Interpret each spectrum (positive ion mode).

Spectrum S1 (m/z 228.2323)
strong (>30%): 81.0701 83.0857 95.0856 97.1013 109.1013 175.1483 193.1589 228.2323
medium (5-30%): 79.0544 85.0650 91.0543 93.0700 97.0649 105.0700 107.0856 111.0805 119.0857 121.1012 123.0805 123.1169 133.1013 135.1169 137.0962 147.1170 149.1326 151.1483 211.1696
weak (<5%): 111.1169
The ion is C14H30NO+. RT 3.8 min.
Peaks:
228.2323 = C14H30NO+ precursor
151.1483 = C11H19+
123.1169 = C9H15+
121.1012 = C9H13+
111.1169 = C8H15+
111.0805 = C7H11O+
109.1013 = C8H13+
107.0856 = C8H11+
97.1013 = C7H13+
97.0649 = C6H9O+
95.0856 = C7H11+
93.0700 = C7H9+
85.0650 = C5H9O+
83.0857 = C6H11+
81.0701 = C6H9+
79.0544 = C6H7+

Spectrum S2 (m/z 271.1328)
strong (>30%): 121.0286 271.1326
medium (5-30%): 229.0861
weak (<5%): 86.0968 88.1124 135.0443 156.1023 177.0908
Likely formula C17H18O3 ([M+H]+, ion C17H19O3+). Class: Benzene and substituted derivatives. RT 3.8 min.
Peaks:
271.1326 = C17H19O3+ precursor
229.0861 = C14H13O3+
121.0286 = C7H5O2+

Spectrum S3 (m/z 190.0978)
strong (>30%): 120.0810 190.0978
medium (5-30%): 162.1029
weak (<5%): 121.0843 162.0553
Likely formula C10H11N3O ([M+H]+, ion C10H12N3O+). RT 1.3 min.
Structure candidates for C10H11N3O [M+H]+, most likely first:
2-amino-4-benzyl-1,4-dihydroimidazol-5-one, NC1=NC(Cc2ccccc2)C(=O)N1: 0.13
other: 0.87
Peaks:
190.0978 = C10H12N3O+ precursor
162.1029 = C9H12N3+
120.0810 = C8H10N+

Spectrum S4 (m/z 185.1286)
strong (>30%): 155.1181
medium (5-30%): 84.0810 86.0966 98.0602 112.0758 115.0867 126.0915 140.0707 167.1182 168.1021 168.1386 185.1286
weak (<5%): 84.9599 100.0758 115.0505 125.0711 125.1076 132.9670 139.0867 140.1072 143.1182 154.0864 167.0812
The ion is C9H17N2O2+. RT 0.7 min.
Peaks:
185.1286 = C9H17N2O2+ precursor
168.1021 = C9H14NO2+
167.1182 = C9H15N2O+
155.1181 = C8H15N2O+
140.0707 = C7H10NO2+
126.0915 = C7H12NO+
115.0867 = C5H11N2O+
112.0758 = C6H10NO+
98.0602 = C5H8NO+
86.0966 = C5H12N+
84.0810 = C5H10N+

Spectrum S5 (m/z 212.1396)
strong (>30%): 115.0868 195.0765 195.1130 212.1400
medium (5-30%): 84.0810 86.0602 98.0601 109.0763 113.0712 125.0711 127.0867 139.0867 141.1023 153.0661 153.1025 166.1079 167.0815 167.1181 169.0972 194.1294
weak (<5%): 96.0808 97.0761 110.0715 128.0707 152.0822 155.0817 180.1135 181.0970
The ion is C10H18N3O2+. RT 0.4 min.
Peaks:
212.1400 = C10H18N3O2+ precursor
195.1130 = C10H15N2O2+
194.1294 = C10H16N3O+
181.0970 = C9H13N2O2+
180.1135 = C9H14N3O+
169.0972 = C8H13N2O2+
167.1181 = C9H15N2O+
167.0815 = C8H11N2O2+
155.0817 = C7H11N2O2+
153.1025 = C8H13N2O+
153.0661 = C7H9N2O2+
152.0822 = C7H10N3O+
141.1023 = C7H13N2O+
139.0867 = C7H11N2O+
128.0707 = C6H10NO2+
127.0867 = C6H11N2O+
125.0711 = C6H9N2O+
115.0868 = C5H11N2O+
113.0712 = C5H9N2O+
110.0715 = C5H8N3+
109.0763 = C6H9N2+
98.0601 = C5H8NO+
97.0761 = C5H9N2+
96.0808 = C6H10N+
86.0602 = C4H8NO+
84.0810 = C5H10N+

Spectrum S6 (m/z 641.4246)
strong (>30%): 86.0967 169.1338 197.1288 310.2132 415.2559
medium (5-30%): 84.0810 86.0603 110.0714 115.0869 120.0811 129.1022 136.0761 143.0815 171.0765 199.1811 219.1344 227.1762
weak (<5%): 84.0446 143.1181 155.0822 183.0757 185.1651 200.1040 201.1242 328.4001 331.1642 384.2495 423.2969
Likely formula C31H56N6O8 ([M+H]+, ion C31H57N6O8+). Class: Polypeptides. RT 2.5 min.
Peaks:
415.2559 = C19H35N4O6+
310.2132 = C16H28N3O3+
227.1762 = C12H23N2O2+
219.1344 = C9H19N2O4+
201.1242 = C9H17N2O3+
199.1811 = C11H23N2O+
197.1288 = C10H17N2O2+
185.1651 = C10H21N2O+
171.0765 = C7H11N2O3+
169.1338 = C9H17N2O+
155.0822 = C7H11N2O2+
143.0815 = C6H11N2O2+
136.0761 = C8H10NO+
129.1022 = C6H13N2O+
120.0811 = C8H10N+
115.0869 = C5H11N2O+
110.0714 = C5H8N3+
86.0967 = C5H12N+
86.0603 = C4H8NO+
84.0810 = C5H10N+

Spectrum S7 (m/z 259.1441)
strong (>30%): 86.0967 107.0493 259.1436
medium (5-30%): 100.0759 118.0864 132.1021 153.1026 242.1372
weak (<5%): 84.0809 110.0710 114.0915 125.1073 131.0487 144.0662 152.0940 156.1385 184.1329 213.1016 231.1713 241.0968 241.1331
The ion is C15H19N2O2+. RT 2.3 min.
Peaks:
259.1436 = C15H19N2O2+ precursor
241.1331 = C15H17N2O+
153.1026 = C8H13N2O+
132.1021 = C6H14NO2+
118.0864 = C5H12NO2+
114.0915 = C6H12NO+
107.0493 = C7H7O+
100.0759 = C5H10NO+
86.0967 = C5H12N+

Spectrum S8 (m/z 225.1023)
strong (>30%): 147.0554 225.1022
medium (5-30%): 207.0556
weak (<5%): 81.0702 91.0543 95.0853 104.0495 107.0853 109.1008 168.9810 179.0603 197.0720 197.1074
Best ion formula, uncertain: C14H13N2O+. RT 3.3 min.
Peaks:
225.1022 = C14H13N2O+ precursor
179.0603 = C12H7N2+
147.0554 = C8H7N2O+
104.0495 = C7H6N+
91.0543 = C7H7+

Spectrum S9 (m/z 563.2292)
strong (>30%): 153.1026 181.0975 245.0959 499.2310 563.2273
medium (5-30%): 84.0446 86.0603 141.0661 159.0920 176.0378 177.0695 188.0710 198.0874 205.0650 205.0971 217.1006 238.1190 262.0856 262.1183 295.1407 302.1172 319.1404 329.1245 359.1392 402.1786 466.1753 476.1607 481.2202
Likely formula C25H34N6O7S ([M+H]+, ion C25H35N6O7S+). RT 1.8 min.
Structure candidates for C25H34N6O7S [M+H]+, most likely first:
CS(=O)CCC(NC(=O)C1CCCN1)C(=O)NCC(=O)NCC(=O)NC(Cc1c[nH]c2ccccc12)C(=O)O (in silico): 0.22
other: 0.78
Peaks:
563.2273 = C25H35N6O7S+ precursor
499.2310 = C24H31N6O6+
481.2202 = C24H29N6O5+
476.1607 = C21H26N5O6S+
466.1753 = C20H28N5O6S+
402.1786 = C19H24N5O5+
295.1407 = C13H19N4O4+
262.1183 = C13H16N3O3+
238.1190 = C11H16N3O3+
205.0971 = C11H13N2O2+
198.0874 = C8H12N3O3+
188.0710 = C11H10NO2+
181.0975 = C9H13N2O2+
176.0378 = C6H10NO3S+
159.0920 = C10H11N2+
153.1026 = C8H13N2O+
141.0661 = C6H9N2O2+
86.0603 = C4H8NO+
84.0446 = C4H6NO+

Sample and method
Sample origin: Homo sapiens
Instrument: Q Exactive
Preparation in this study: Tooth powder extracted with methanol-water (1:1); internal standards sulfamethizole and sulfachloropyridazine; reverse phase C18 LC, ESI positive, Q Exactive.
Clinical group: no disease reported
Extract: methanol-water (1:1)
Method: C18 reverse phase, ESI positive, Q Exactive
Material: tooth powder
Dataset: phase2 1000 teeth
Keywords: Teeth, Stains
